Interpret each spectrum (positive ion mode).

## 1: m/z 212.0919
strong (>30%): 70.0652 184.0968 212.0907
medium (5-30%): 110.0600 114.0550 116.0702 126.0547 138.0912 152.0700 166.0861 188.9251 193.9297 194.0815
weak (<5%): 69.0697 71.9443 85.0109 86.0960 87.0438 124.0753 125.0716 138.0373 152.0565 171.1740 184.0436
Ion formula C10H14NO4+; adduct and structure open. tR 1.4 min.
Peak formulas, by exact mass: 69.0697 C5H9+ loss of C5H5NO4; 70.0652 C4H8N+ loss of C6H6O4; 87.0438 C4H7O2+ loss of C6H7NO2; 110.0600 C6H8NO+ loss of C4H6O3; 114.0550 C5H8NO2+ loss of C5H6O2; 116.0702 C5H10NO2+ loss of C5H4O2; 124.0753 C7H10NO+ loss of C3H4O3; 126.0547 C6H8NO2+ loss of C4H6O2; 138.0912 C8H12NO+ loss of C2H2O3; 152.0700 C8H10NO2+ loss of C2H4O2; 166.0861 C9H12NO2+ loss of CH2O2; 184.0968 C9H14NO3+ loss of CO; 194.0815 C10H12NO3+ loss of H2O; 212.0907 C10H14NO4+ (precursor)

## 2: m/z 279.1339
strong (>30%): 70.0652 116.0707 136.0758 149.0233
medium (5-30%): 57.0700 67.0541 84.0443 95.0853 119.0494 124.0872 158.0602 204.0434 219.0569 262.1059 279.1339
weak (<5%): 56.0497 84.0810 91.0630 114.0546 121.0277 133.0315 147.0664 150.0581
[M+H]+ of C14H18N2O4. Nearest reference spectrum tyrosyl-proline, NC(Cc1ccc(O)cc1)C(=O)N1CCCC1C(=O)O; the fit is partial, so an isomer is as likely. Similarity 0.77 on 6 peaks. tR 1.4 min.
Peak formulas, by exact mass: 70.0652 C4H8N+; 114.0546 C5H8NO2+ loss of C9H11NO2; 116.0707 C5H10NO2+ loss of C9H9NO2; 119.0494 C8H7O+ loss of C6H12N2O3; 136.0758 C8H10NO+ loss of C6H9NO3; 149.0233 C8H5O3+ loss of C6H14N2O; 279.1339 C14H19N2O4+ (precursor)

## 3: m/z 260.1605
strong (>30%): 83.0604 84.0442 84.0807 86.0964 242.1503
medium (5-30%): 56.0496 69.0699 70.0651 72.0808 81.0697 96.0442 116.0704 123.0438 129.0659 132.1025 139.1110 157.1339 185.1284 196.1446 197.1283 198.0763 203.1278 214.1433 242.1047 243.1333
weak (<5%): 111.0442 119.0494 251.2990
Likely formula C11H21N3O4 ([M+H]+, ion C11H22N3O4+). Class: Carboxylic acids and derivatives. tR 1.5 min.
Peak formulas, by exact mass: 56.0496 C3H6N+; 69.0699 C5H9+ loss of C6H13N3O4; 70.0651 C4H8N+ loss of C7H14N2O4; 72.0808 C4H10N+ loss of C7H12N2O4; 81.0697 C6H9+ loss of C5H13N3O4; 83.0604 C4H7N2+ loss of C7H15NO4; 84.0442 C4H6NO+ loss of C7H16N2O3; 84.0807 C5H10N+ loss of C6H12N2O4; 86.0964 C5H12N+ loss of C6H10N2O4; 96.0442 C5H6NO+ loss of C6H16N2O3; 111.0442 C6H7O2+ loss of C5H15N3O2; 116.0704 C5H10NO2+ loss of C6H12N2O2; 119.0494 C8H7O+ loss of C3H15N3O3; 123.0438 C7H7O2+ loss of C4H15N3O2; 129.0659 C5H9N2O2+ loss of C6H13NO2; 132.1025 C6H14NO2+ loss of C5H8N2O2; 139.1110 C9H15O+ loss of C2H7N3O3; 157.1339 C8H17N2O+ loss of C3H5NO3; 185.1284 C9H17N2O2+ loss of C2H5NO2; 196.1446 C10H18N3O+ loss of CH2O2 + H2O; 197.1283 C10H17N2O2+ loss of CH5NO2; 203.1278 C10H19O4+ loss of CH3N3; 242.1503 C11H20N3O3+ loss of H2O; 243.1333 C11H19N2O4+ loss of NH3
Ranked candidates for C11H21N3O4 [M+H]+: Gln-Ile, CCC(C)C(NC(=O)C(N)CCC(N)=O)C(=O)O (15%); Gln-Leu, CC(C)CC(NC(=O)C(N)CCC(N)=O)C(=O)O (4%); something else (81%)

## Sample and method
Species: Mus musculus
Instrument: Q Exactive
Preparation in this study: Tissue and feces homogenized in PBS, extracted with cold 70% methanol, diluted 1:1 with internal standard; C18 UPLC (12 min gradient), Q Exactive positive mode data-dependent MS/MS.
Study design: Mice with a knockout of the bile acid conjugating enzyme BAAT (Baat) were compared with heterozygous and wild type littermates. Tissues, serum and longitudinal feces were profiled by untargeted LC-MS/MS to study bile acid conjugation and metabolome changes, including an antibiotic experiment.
Genotype: Baat knockout
Material: feces
Extract: 70% methanol
Study: BAAT knockout mouse metabolome
Keywords: Mouse, bile acid, BAAT
